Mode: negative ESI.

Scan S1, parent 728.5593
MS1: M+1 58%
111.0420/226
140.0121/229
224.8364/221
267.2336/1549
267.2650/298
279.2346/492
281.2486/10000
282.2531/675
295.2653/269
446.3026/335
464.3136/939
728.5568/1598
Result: C41H80NO7P, seen as [M-H]-: PE O-36:2. Class: ether phosphatidylethanolamine. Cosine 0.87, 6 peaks. Retention time: 16.9 min. Collision energy 30.
Peak formulas, by exact mass: 728.5568 = precursor; 464.3136 = C23H47NO6P-; 281.2486 = C18H33O2-; 140.0121 = C2H7NO4P-

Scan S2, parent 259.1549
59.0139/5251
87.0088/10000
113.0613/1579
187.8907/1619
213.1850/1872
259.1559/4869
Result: Ion formula C13H23O5-; adduct and structure open. (p = 0.98). Retention time: 16.9 min. Collision energy 30.
Peak formulas, by exact mass: 259.1559 = precursor; 113.0613 = C6H9O2-; 87.0088 = C3H3O3-; 59.0139 = C2H3O2-

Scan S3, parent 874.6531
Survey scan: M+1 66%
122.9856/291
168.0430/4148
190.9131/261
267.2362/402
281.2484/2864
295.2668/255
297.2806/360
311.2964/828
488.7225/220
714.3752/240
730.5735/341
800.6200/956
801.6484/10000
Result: Lipid: PC 18:1_20:0 (C46H90NO8P, [M+CH3COO]-). Double-bond positions are not determined. Retention time: 16.9 min. Collision energy 30.
Peak formulas, by exact mass: 311.2964 = C20H39O2-; 281.2484 = C18H33O2-; 168.0430 = C4H11NO4P-

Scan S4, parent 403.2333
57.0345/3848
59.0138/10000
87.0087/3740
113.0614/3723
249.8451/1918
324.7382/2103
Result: Ion formula C20H35O8-; adduct and structure open. (p = 0.98). Retention time: 16.9 min. Collision energy 30.
Peak formulas, by exact mass: 113.0614 = C6H9O2-; 87.0087 = C3H3O3-; 59.0138 = C2H3O2-; 57.0345 = C3H5O-

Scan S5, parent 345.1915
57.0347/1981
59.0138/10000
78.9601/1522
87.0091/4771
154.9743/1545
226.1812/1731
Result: Ion formula C17H29O7-; adduct and structure open. (p = 0.98). Retention time: 16.9 min. Collision energy 30.
Peak formulas, by exact mass: 87.0091 = C3H3O3-; 59.0138 = C2H3O2-; 57.0347 = C3H5O-

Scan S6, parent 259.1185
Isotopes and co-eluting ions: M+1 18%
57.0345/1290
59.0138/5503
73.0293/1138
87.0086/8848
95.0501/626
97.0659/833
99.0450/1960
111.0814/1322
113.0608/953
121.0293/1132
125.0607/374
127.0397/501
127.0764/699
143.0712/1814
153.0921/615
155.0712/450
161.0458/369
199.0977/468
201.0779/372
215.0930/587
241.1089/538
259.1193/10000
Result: Ion formula C12H19O6-; adduct and structure open. (p = 1.00). Retention time: 17.0 min. Collision energy 30.
Peak formulas, by exact mass: 259.1193 = precursor; 241.1089 = C12H17O5-; 215.0930 = C10H15O5-; 199.0977 = C10H15O4-; 161.0458 = C6H9O5-; 155.0712 = C8H11O3-; 153.0921 = C9H13O2-; 143.0712 = C7H11O3-; 127.0764 = C7H11O2-; 127.0397 = C6H7O3-; 125.0607 = C7H9O2-; 121.0293 = C7H5O2-; 113.0608 = C6H9O2-; 111.0814 = C7H11O-; 99.0450 = C5H7O2-; 97.0659 = C6H9O-; 95.0501 = C6H7O-; 87.0086 = C3H3O3-; 73.0293 = C3H5O2-; 59.0138 = C2H3O2-; 57.0345 = C3H5O-

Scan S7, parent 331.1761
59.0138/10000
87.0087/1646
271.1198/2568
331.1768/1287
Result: Ion formula C16H27O7-; adduct and structure open. (p = 0.98). Retention time: 17.0 min. Collision energy 30.
Peak formulas, by exact mass: 331.1768 = precursor; 87.0087 = C3H3O3-; 59.0138 = C2H3O2-

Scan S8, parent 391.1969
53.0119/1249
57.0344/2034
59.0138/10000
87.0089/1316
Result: Ion formula C18H31O9-; adduct and structure open. (p = 0.97). Retention time: 17.0 min. Collision energy 30.
Peak formulas, by exact mass: 87.0089 = C3H3O3-; 59.0138 = C2H3O2-; 57.0344 = C3H5O-

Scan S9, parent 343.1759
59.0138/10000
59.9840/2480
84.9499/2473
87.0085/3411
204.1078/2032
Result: Ion formula C17H27O7-; adduct and structure open. (p = 0.94). Retention time: 17.0 min. Collision energy 30.
Peak formulas, by exact mass: 87.0085 = C3H3O3-; 59.0138 = C2H3O2-

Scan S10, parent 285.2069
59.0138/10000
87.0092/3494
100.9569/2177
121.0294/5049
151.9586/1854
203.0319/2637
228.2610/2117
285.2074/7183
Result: Ion formula C16H29O4-; adduct and structure open. (p = 1.00). Retention time: 17.0 min. Collision energy 30.
Peak formulas, by exact mass: 285.2074 = precursor; 121.0294 = C7H5O2-; 87.0092 = C3H3O3-; 59.0138 = C2H3O2-

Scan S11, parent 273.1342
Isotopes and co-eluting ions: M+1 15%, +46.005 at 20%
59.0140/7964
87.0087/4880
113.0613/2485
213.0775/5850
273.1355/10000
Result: Ion formula C13H21O6-; adduct and structure open. (p = 1.00). Retention time: 17.0 min. Collision energy 30.
Peak formulas, by exact mass: 273.1355 = precursor; 213.0775 = C10H13O5-; 113.0613 = C6H9O2-; 87.0087 = C3H3O3-; 59.0140 = C2H3O2-

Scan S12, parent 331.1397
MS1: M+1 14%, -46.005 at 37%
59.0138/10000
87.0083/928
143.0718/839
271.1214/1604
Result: Ion formula C15H23O8-; adduct and structure open. (p = 0.99). Retention time: 17.0 min. Collision energy 30.
Peak formulas, by exact mass: 143.0718 = C7H11O3-; 87.0083 = C3H3O3-; 59.0138 = C2H3O2-

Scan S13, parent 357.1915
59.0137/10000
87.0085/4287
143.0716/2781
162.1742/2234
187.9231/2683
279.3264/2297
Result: Ion formula C18H29O7-; adduct and structure open. (p = 0.99). Retention time: 17.0 min. Collision energy 30.
Peak formulas, by exact mass: 143.0716 = C7H11O3-; 87.0085 = C3H3O3-; 59.0137 = C2H3O2-

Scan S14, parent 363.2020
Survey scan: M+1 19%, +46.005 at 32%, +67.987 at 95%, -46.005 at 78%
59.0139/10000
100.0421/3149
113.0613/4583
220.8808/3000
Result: Ion formula C17H31O8-; adduct and structure open. (p = 0.96). Retention time: 17.0 min. Collision energy 30.
Peak formulas, by exact mass: 113.0613 = C6H9O2-; 59.0139 = C2H3O2-

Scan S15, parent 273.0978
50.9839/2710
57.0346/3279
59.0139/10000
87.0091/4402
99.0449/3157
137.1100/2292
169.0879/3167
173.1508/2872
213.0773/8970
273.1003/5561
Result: Ion formula C12H17O7-; adduct and structure open. (p = 0.99). Retention time: 17.0 min. Collision energy 30.
Peak formulas, by exact mass: 273.1003 = precursor; 213.0773 = C10H13O5-; 169.0879 = C9H13O3-; 99.0449 = C5H7O2-; 87.0091 = C3H3O3-; 59.0139 = C2H3O2-; 57.0346 = C3H5O-

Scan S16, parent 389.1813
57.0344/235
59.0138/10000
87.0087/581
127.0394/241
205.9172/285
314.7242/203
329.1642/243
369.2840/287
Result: Ion formula C18H29O9-; adduct and structure open. (p = 0.98). Retention time: 17.0 min. Collision energy 30.
Peak formulas, by exact mass: 87.0087 = C3H3O3-; 59.0138 = C2H3O2-

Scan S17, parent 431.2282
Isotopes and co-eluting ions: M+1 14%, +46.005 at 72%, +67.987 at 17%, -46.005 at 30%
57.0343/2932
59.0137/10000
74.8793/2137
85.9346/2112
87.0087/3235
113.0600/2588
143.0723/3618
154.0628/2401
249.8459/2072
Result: Ion formula C21H35O9-; adduct and structure open. (p = 0.95). Retention time: 17.0 min. Collision energy 30.
Peak formulas, by exact mass: 154.0628 = C8H10O3-•; 143.0723 = C7H11O3-; 113.0600 = C6H9O2-; 87.0087 = C3H3O3-; 59.0137 = C2H3O2-; 57.0343 = C3H5O-

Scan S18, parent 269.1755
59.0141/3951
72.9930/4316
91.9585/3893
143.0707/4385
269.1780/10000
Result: Ion formula C15H25O4-; adduct and structure open. (p = 0.99). Retention time: 17.0 min. Collision energy 30.
Peak formulas, by exact mass: 269.1780 = precursor; 143.0707 = C7H11O3-; 72.9930 = C2HO3-; 59.0141 = C2H3O2-

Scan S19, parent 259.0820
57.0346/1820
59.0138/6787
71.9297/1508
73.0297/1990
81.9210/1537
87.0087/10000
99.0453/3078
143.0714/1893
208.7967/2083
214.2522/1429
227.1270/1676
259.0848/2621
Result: Ion formula C11H15O7-; adduct and structure open. (p = 0.99). Retention time: 17.0 min. Collision energy 30.
Peak formulas, by exact mass: 259.0848 = precursor; 143.0714 = C7H11O3-; 99.0453 = C5H7O2-; 87.0087 = C3H3O3-; 73.0297 = C3H5O2-; 59.0138 = C2H3O2-; 57.0346 = C3H5O-

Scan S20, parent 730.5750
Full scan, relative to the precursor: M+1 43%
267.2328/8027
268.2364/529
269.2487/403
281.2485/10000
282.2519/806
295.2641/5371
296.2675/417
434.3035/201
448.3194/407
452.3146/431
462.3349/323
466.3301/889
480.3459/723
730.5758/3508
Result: Ion formula C41H81NO7P-; adduct and structure open. Class: Glycerophospholipids. (p = 0.99). Retention time: 17.0 min. Collision energy 30.
Peak formulas, by exact mass: 730.5758 = precursor; 480.3459 = C24H51NO6P-; 466.3301 = C23H49NO6P-; 452.3146 = C22H47NO6P-; 448.3194 = C23H47NO5P-; 295.2641 = C19H35O2-; 281.2485 = C18H33O2-; 269.2487 = C17H33O2-; 267.2328 = C17H31O2-

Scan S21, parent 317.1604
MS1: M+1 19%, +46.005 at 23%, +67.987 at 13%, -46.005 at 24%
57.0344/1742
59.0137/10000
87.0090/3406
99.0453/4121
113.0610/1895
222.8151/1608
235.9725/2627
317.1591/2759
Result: Tentative composition C15H25O7-. (p = 0.84). Retention time: 17.0 min. Collision energy 30.
Peak formulas, by exact mass: 317.1591 = precursor; 113.0610 = C6H9O2-; 99.0453 = C5H7O2-; 87.0090 = C3H3O3-; 59.0137 = C2H3O2-; 57.0344 = C3H5O-

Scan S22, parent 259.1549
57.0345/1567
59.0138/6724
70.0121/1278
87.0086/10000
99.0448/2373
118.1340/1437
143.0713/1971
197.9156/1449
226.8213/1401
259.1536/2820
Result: Ion formula C13H23O5-; adduct and structure open. (p = 1.00). Retention time: 17.0 min. Collision energy 30.
Peak formulas, by exact mass: 259.1536 = precursor; 143.0713 = C7H11O3-; 99.0448 = C5H7O2-; 87.0086 = C3H3O3-; 59.0138 = C2H3O2-; 57.0345 = C3H5O-

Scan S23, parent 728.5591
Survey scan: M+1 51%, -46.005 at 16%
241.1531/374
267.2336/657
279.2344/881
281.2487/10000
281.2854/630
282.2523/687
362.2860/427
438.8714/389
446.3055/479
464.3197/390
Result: Ion formula C41H79NO7P-; adduct and structure open. Class: Glycerophospholipids. (p = 1.00). Retention time: 17.0 min. Collision energy 30.
Peak formulas, by exact mass: 362.2860 = C26H36N-; 281.2854 = C19H37O-; 281.2487 = C18H33O2-; 267.2336 = C17H31O2-

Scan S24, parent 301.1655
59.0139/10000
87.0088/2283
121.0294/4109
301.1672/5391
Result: Ion formula C15H25O6-; adduct and structure open. (p = 0.97). Retention time: 17.0 min. Collision energy 30.
Peak formulas, by exact mass: 301.1672 = precursor; 121.0294 = C7H5O2-; 87.0088 = C3H3O3-; 59.0139 = C2H3O2-

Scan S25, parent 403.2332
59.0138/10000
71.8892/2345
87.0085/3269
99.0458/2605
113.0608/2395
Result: Ion formula C20H35O8-; adduct and structure open. (p = 0.99). Retention time: 17.0 min. Collision energy 30.
Peak formulas, by exact mass: 113.0608 = C6H9O2-; 99.0458 = C5H7O2-; 87.0085 = C3H3O3-; 59.0138 = C2H3O2-

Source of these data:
Organism or sample type: Caenorhabditis elegans
Mass spectrometer: Thermo Orbitrap ID-X Tribrid
Material: whole worms (day 1 adults)
Medium: NGM plates with OP50, 51 mM NaCl
Time: day 1 adult
Method: negative mode lipidomics, C18
Genotype: osm-8(dr170) mutant
Sample: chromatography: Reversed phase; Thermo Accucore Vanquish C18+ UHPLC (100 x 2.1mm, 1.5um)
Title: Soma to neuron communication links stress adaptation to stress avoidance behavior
